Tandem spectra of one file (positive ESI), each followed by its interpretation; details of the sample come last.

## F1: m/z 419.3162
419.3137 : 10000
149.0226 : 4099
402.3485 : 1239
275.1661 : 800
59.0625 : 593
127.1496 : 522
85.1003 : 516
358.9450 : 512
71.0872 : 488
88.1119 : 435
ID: Composition C26H43O4+; not identified further. Class: Benzene and substituted derivatives. Confidence 0.99. RT = 59 s.
Assigned peaks: 71.0872: C5H11+; 85.1003: C6H13+; 127.1496: C9H19+; 149.0226: C8H5O3+; 275.1661: C17H23O3+; 419.3137: C26H43O4+ (precursor)
Possible structures for C26H42O4 [M+H]+ (probability): 2-(15-methylheptadecoxycarbonyl)benzoic acid, CCC(C)CCCCCCCCCCCCCCOC(=O)c1ccccc1C(=O)O (0.10); Diisononyl phthalate, CC(C)CCCCCCOC(=O)c1ccccc1C(=O)OCCCCCCC(C)C (0.08); 2-(16-methylheptadecoxycarbonyl)benzoic acid, CC(C)CCCCCCCCCCCCCCCOC(=O)c1ccccc1C(=O)O (0.08); bis(4,6-dimethylheptyl) benzene-1,2-dicarboxylate, CC(C)CC(C)CCCOC(=O)c1ccccc1C(=O)OCCCC(C)CC(C)C (0.06); bis(4,5-dimethylheptyl) benzene-1,2-dicarboxylate, CCC(C)C(C)CCCOC(=O)c1ccccc1C(=O)OCCCC(C)C(C)CC (0.05); not listed (0.63)

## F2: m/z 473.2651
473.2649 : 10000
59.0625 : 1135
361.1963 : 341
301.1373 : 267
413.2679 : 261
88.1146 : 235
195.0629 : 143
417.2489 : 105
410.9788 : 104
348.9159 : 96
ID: Not annotated. RT = 98 s

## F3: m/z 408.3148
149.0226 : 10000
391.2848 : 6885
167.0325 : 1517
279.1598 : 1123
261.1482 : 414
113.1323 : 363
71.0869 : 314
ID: Likely formula C24H38O4 ([M+NH4]+, ion C24H42NO4+). Class: Benzene and substituted derivatives. Confidence 0.96. RT = 246 s.
Assigned peaks: 149.0226: C8H5O3+; 167.0325: C8H7O4+; 279.1598: C16H23O4+; 391.2848: C24H39O4+ (loss of NH3)
Possible structures for C24H38O4 [M+NH4]+ (probability): Bis(2-ethylhexyl) terephthalate, CCCCC(CC)COC(=O)c1ccc(C(=O)OCC(CC)CCCC)cc1 (0.30); bis(2-ethylhexyl) benzene-1,3-dicarboxylate, CCCCC(CC)COC(=O)c1cccc(C(=O)OCC(CC)CCCC)c1 (0.05); not listed (0.65)

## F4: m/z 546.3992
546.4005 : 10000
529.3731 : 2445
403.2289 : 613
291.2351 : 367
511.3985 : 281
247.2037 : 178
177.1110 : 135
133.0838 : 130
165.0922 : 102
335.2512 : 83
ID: Likely formula C29H52O8 ([M+NH4]+, ion C29H56NO8+). Confidence 0.97. RT = 271 s.
Assigned peaks: 165.0922: C10H13O2+; 247.2037: C17H27O+; 403.2289: C20H35O8+; 529.3731: C29H53O8+ (loss of NH3); 546.4005: C29H56NO8+ (precursor)
Possible structures for C29H52O8 [M+NH4]+ (probability): CCCCCCCCCc1ccc(OCCOCCOCCOCCOCCOCCOCCO)cc1 (0.30); CCCCCCC(C)(C)c1ccc(OCCOCCOCCOCCOCCOCCOCCO)cc1 (0.26); CC(C)CCCCCCc1ccc(OCCOCCOCCOCCOCCOCCOCCO)cc1 (0.04); not listed (0.40)

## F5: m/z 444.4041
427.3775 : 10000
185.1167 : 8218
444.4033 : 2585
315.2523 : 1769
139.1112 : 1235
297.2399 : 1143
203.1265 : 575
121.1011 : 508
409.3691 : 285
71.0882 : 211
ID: Likely formula C26H50O4 ([M+NH4]+, ion C26H54NO4+). Class: Fatty Acyls. Confidence 1.00. RT = 320 s.
Assigned peaks: 121.1011: C9H13+; 139.1112: C9H15O+; 185.1167: C10H17O3+; 203.1265: C10H19O4+; 315.2523: C18H35O4+; 427.3775: C26H51O4+ (loss of NH3); 444.4033: C26H54NO4+ (precursor)
Possible structures for C26H50O4 [M+NH4]+ (probability): Dioctyl sebacate, CCCCCCCCOC(=O)CCCCCCCCC(=O)OCCCCCCCC (0.30); bis (2ethylhexyl) sebacate, CCCCC(CC)COC(=O)CCCCCCCCC(=O)OCC(CC)CCCC (0.09); bis(6-methylheptyl) decanedioate, CC(C)CCCCCOC(=O)CCCCCCCCC(=O)OCCCCCC(C)C (0.07); not listed (0.54)

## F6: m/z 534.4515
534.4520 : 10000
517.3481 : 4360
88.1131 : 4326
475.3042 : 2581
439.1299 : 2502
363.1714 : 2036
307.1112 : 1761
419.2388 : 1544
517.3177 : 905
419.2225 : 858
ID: Unknown. RT = 322 s

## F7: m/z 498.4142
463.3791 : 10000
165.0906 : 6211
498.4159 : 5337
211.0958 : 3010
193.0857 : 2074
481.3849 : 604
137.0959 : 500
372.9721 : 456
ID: Likely formula C29H52O5 ([M+NH4]+, ion C29H56NO5+). Confidence 0.98. RT = 332 s.
Assigned peaks: 137.0959: C9H13O+; 165.0906: C10H13O2+; 193.0857: C11H13O3+; 211.0958: C11H15O4+; 463.3791: C29H51O4+ (loss of H2O + NH3); 481.3849: C29H53O5+ (loss of NH3); 498.4159: C29H56NO5+ (precursor)

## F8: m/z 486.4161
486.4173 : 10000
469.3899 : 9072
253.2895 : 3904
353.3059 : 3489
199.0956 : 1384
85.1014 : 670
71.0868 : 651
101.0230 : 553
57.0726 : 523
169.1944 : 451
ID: Likely formula C28H52O5 ([M+NH4]+, ion C28H56NO5+). Confidence 0.97. RT = 340 s.
Assigned peaks: 71.0868: C5H11+; 85.1014: C6H13+; 101.0230: C4H5O3+; 169.1944: C12H25+; 199.0956: C10H15O4+; 253.2895: C18H37+; 353.3059: C22H41O3+; 469.3899: C28H53O5+ (loss of NH3); 486.4173: C28H56NO5+ (precursor)

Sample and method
Sample origin: Mus musculus
Treatment: control diet
Strain: C57BL/6
Material: dorsal root ganglia
Time: 24 weeks of age
Study: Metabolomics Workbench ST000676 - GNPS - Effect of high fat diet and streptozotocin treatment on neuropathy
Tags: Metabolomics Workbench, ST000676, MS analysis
